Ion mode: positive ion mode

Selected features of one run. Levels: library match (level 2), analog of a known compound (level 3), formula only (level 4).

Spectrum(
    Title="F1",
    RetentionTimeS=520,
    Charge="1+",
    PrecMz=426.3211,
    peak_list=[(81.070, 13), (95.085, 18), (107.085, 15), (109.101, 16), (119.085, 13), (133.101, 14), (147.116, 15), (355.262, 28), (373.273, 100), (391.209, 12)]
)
Level 3: C24H40O5 | [M+NH4]+ | cholic acid or isomer | C12C(O)CC3CC(O)CCC3(C)C1CC(O)C1(C)C(C(C)CCC(=O)O)CCC21.
Fragment ions: m/z 81.070 C6H9+ | m/z 95.085 C7H11+ | m/z 107.085 C8H11+ | m/z 109.101 C8H13+ | m/z 119.085 C9H11+ | m/z 133.101 C10H13+ | m/z 147.116 C11H15+ | m/z 355.262 C24H35O2+ | m/z 373.273 C24H37O3+

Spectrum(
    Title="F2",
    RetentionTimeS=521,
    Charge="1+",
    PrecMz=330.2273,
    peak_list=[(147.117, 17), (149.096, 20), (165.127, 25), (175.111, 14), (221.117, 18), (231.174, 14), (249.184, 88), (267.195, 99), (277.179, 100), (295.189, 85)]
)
Composition C17H32NO5+; not identified further.
Fragment ions: m/z 147.117 C11H15+ | m/z 149.096 C10H13O+ | m/z 165.127 C11H17O+ | m/z 175.111 C12H15O+ | m/z 231.174 C16H23O+ | m/z 249.184 C16H25O2+ | m/z 267.195 C16H27O3+ | m/z 277.179 C17H25O3+ | m/z 295.189 C17H27O4+

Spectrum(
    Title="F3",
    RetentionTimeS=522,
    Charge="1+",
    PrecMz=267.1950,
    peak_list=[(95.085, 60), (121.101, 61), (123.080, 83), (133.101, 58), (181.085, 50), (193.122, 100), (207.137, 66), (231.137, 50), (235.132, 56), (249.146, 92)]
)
Composition C16H27O3+; not identified further. Possibly an in-source product of F2.
Fragment ions: m/z 95.085 C7H11+ | m/z 121.101 C9H13+ | m/z 123.080 C8H11O+ | m/z 133.101 C10H13+ | m/z 181.085 C10H13O3+ | m/z 193.122 C12H17O2+ | m/z 207.137 C13H19O2+

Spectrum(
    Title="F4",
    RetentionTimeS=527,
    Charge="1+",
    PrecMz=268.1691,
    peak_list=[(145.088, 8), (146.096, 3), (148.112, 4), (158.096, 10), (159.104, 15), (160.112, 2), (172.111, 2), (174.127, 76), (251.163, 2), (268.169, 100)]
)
Likely formula C18H21NO ([M+H]+, ion C18H22NO+).
Fragment ions: m/z 148.112 C10H14N+ | m/z 158.096 C11H12N+ | m/z 159.104 C11H13N+• | m/z 174.127 C12H16N+ | m/z 268.169 C18H22NO+ (precursor)

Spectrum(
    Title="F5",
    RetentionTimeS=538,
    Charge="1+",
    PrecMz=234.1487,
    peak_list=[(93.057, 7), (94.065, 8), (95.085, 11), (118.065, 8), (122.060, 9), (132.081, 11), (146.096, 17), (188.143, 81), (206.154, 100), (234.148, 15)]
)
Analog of fusaric acid (CCCCc1ccc(C(=O)O)nc1); mass difference +54.0470, +C4H6. 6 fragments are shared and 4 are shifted. Likely C14H19NO2, observed as [M+H]+. Treat the relationship as a lead only.
Fragment ions: m/z 94.065 C6H8N+ | m/z 118.065 C8H8N+ | m/z 132.081 C9H10N+ | m/z 146.096 C10H12N+ | m/z 188.143 C13H18N+ | m/z 206.154 C13H20NO+ | m/z 234.148 C14H20NO2+ (precursor)

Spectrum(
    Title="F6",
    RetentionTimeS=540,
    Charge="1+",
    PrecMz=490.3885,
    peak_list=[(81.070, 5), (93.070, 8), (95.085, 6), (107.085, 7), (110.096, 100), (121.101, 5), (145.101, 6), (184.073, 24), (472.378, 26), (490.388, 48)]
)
Composition C30H52NO4+; not identified further.
Fragment ions: m/z 81.070 C6H9+ | m/z 93.070 C7H9+ | m/z 95.085 C7H11+ | m/z 107.085 C8H11+ | m/z 110.096 C7H12N+ | m/z 121.101 C9H13+ | m/z 145.101 C11H13+ | m/z 184.073 C9H12O4+• | m/z 472.378 C30H50NO3+ | m/z 490.388 C30H52NO4+ (precursor)

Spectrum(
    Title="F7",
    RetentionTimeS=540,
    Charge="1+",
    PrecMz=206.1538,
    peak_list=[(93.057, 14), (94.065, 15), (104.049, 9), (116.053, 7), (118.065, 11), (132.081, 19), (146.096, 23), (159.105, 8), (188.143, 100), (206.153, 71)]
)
Composition C13H20NO+; not identified further.
Fragment ions: m/z 93.057 C6H7N+• | m/z 94.065 C6H8N+ | m/z 104.049 C7H6N+ | m/z 118.065 C8H8N+ | m/z 132.081 C9H10N+ | m/z 146.096 C10H12N+ | m/z 188.143 C13H18N+ | m/z 206.153 C13H20NO+ (precursor)

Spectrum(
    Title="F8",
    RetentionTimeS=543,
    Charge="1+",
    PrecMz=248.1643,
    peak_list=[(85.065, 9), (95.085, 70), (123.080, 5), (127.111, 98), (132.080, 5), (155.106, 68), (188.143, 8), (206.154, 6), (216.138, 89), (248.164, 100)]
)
Likely formula C15H21NO2 ([M+H]+, ion C15H22NO2+).
Fragment ions: m/z 85.065 C5H9O+ | m/z 95.085 C7H11+ | m/z 123.080 C8H11O+ | m/z 127.111 C8H15O+ | m/z 132.080 C9H10N+ | m/z 155.106 C9H15O2+ | m/z 188.143 C13H18N+ | m/z 206.154 C13H20NO+ | m/z 216.138 C14H18NO+ | m/z 248.164 C15H22NO2+ (precursor)

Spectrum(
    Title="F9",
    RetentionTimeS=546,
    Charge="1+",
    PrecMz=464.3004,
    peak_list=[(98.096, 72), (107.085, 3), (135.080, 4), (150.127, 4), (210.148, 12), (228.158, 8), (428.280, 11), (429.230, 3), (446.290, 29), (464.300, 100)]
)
Composition C26H42NO6+; not identified further.
Fragment ions: m/z 98.096 C6H12N+ | m/z 107.085 C8H11+ | m/z 135.080 C9H11O+ | m/z 150.127 C10H16N+ | m/z 210.148 C12H20NO2+ | m/z 228.158 C12H22NO3+ | m/z 428.280 C26H38NO4+ | m/z 446.290 C26H40NO5+ | m/z 464.300 C26H42NO6+ (precursor)

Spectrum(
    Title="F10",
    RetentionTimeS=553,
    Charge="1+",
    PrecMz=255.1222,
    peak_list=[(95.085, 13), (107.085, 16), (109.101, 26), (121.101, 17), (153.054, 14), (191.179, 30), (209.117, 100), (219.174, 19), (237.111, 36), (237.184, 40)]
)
Composition C13H19O5+; not identified further.
Fragment ions: m/z 95.085 C7H11+ | m/z 107.085 C8H11+ | m/z 109.101 C8H13+ | m/z 121.101 C9H13+ | m/z 153.054 C8H9O3+ | m/z 209.117 C12H17O3+ | m/z 237.111 C13H17O4+

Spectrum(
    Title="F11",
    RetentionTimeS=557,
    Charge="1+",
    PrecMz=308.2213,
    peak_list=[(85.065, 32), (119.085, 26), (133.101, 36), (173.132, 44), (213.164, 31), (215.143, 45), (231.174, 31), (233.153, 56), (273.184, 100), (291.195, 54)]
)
Likely formula C18H26O3 ([M+NH4]+, ion C18H30NO3+).
Fragment ions: m/z 85.065 C5H9O+ | m/z 119.085 C9H11+ | m/z 133.101 C10H13+ | m/z 173.132 C13H17+ | m/z 213.164 C16H21+ | m/z 215.143 C15H19O+ | m/z 231.174 C16H23O+ | m/z 233.153 C15H21O2+ | m/z 273.184 C18H25O2+ | m/z 291.195 C18H27O3+

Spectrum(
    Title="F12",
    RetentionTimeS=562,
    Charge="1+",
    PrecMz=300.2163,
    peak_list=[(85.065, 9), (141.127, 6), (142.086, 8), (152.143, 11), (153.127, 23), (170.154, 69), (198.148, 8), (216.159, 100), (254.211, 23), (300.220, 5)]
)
Likely formula C16H29NO4 ([M+H]+, ion C16H30NO4+). Likely class: Carboxylic acids and derivatives.
Fragment ions: m/z 85.065 C5H9O+ | m/z 141.127 C9H17O+ | m/z 142.086 C7H12NO2+ | m/z 152.143 C10H18N+ | m/z 153.127 C10H17O+ | m/z 170.154 C10H20NO+ | m/z 198.148 C11H20NO2+ | m/z 216.159 C11H22NO3+ | m/z 254.211 C15H28NO2+

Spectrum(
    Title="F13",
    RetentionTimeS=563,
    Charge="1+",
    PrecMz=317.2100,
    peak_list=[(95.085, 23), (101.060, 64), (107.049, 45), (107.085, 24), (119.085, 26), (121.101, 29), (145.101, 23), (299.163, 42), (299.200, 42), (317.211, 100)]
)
Composition C20H29O3+; not identified further.
Fragment ions: m/z 95.085 C7H11+ | m/z 101.060 C5H9O2+ | m/z 107.049 C7H7O+ | m/z 107.085 C8H11+ | m/z 119.085 C9H11+ | m/z 121.101 C9H13+ | m/z 145.101 C11H13+ | m/z 299.200 C20H27O2+ | m/z 317.211 C20H29O3+ (precursor)

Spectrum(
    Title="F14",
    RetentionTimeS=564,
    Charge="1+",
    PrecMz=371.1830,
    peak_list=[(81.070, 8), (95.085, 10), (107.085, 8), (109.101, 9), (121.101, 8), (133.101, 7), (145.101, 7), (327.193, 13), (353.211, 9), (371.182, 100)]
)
Composition C20H28NaO5+; not identified further. Another ion of the same compound would help confirm this.
Fragment ions: m/z 81.070 C6H9+ | m/z 95.085 C7H11+ | m/z 107.085 C8H11+ | m/z 109.101 C8H13+ | m/z 121.101 C9H13+ | m/z 133.101 C10H13+ | m/z 145.101 C11H13+ | m/z 327.193 C19H28NaO3+ | m/z 371.182 C20H28NaO5+ (precursor)

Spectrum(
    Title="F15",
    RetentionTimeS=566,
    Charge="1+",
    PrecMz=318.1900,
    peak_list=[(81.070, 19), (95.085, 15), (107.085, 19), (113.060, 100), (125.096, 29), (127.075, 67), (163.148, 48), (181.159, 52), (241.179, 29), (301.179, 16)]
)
Likely formula C15H24O6 ([M+NH4]+, ion C15H28NO6+).
Fragment ions: m/z 81.070 C6H9+ | m/z 95.085 C7H11+ | m/z 107.085 C8H11+ | m/z 113.060 C6H9O2+ | m/z 125.096 C8H13O+ | m/z 127.075 C7H11O2+ | m/z 163.148 C12H19+ | m/z 181.159 C12H21O+ | m/z 241.179 C14H25O3+

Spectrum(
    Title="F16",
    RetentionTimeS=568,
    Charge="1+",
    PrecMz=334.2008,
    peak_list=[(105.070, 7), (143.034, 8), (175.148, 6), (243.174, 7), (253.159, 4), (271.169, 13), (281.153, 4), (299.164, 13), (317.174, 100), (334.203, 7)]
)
Likely formula C19H24O4 ([M+NH4]+, ion C19H28NO4+).
Fragment ions: m/z 105.070 C8H9+ | m/z 143.034 C6H7O4+ | m/z 175.148 C13H19+ | m/z 243.174 C17H23O+ | m/z 253.159 C18H21O+ | m/z 271.169 C18H23O2+ | m/z 299.164 C19H23O3+ | m/z 317.174 C19H25O4+ | m/z 334.203 C19H28NO4+ (precursor)

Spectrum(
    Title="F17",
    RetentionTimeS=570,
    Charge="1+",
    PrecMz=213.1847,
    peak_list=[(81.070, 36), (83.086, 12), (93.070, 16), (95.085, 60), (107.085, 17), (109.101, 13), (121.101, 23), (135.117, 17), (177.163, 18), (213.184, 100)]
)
Likely formula C13H24O2 ([M+H]+, ion C13H25O2+).
Fragment ions: m/z 81.070 C6H9+ | m/z 83.086 C6H11+ | m/z 93.070 C7H9+ | m/z 95.085 C7H11+ | m/z 107.085 C8H11+ | m/z 109.101 C8H13+ | m/z 135.117 C10H15+ | m/z 177.163 C13H21+ | m/z 213.184 C13H25O2+ (precursor)

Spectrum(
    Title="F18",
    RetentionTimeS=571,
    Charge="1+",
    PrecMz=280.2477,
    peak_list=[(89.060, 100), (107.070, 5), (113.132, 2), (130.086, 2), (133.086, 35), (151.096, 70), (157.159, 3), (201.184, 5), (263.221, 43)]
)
Likely formula C14H30O4 ([M+NH4]+, ion C14H34NO4+).
Possible structures for C14H30O4 [M+NH4]+ (probability): 0.43 2-[2-(2-octoxyethoxy)ethoxy]ethanol, CCCCCCCCOCCOCCOCCO | 0.57 none of these
Fragment ions: m/z 107.070 C4H11O3+ | m/z 151.096 C6H15O4+ | m/z 201.184 C12H25O2+ | m/z 263.221 C14H31O4+

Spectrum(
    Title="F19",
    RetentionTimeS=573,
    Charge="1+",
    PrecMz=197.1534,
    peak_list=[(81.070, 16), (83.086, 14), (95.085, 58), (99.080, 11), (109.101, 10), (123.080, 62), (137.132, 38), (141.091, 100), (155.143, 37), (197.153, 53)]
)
Composition C12H21O2+; not identified further.
Fragment ions: m/z 81.070 C6H9+ | m/z 83.086 C6H11+ | m/z 95.085 C7H11+ | m/z 99.080 C6H11O+ | m/z 109.101 C8H13+ | m/z 123.080 C8H11O+ | m/z 137.132 C10H17+ | m/z 141.091 C8H13O2+ | m/z 155.143 C10H19O+ | m/z 197.153 C12H21O2+ (precursor)

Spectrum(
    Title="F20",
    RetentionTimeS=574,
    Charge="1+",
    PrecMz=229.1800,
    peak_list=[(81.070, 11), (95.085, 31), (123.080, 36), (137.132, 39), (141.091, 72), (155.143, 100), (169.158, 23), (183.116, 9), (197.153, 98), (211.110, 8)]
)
Likely formula C13H24O3 ([M+H]+, ion C13H25O3+).
Fragment ions: m/z 81.070 C6H9+ | m/z 95.085 C7H11+ | m/z 123.080 C8H11O+ | m/z 137.132 C10H17+ | m/z 141.091 C8H13O2+ | m/z 155.143 C10H19O+ | m/z 169.158 C11H21O+ | m/z 197.153 C12H21O2+
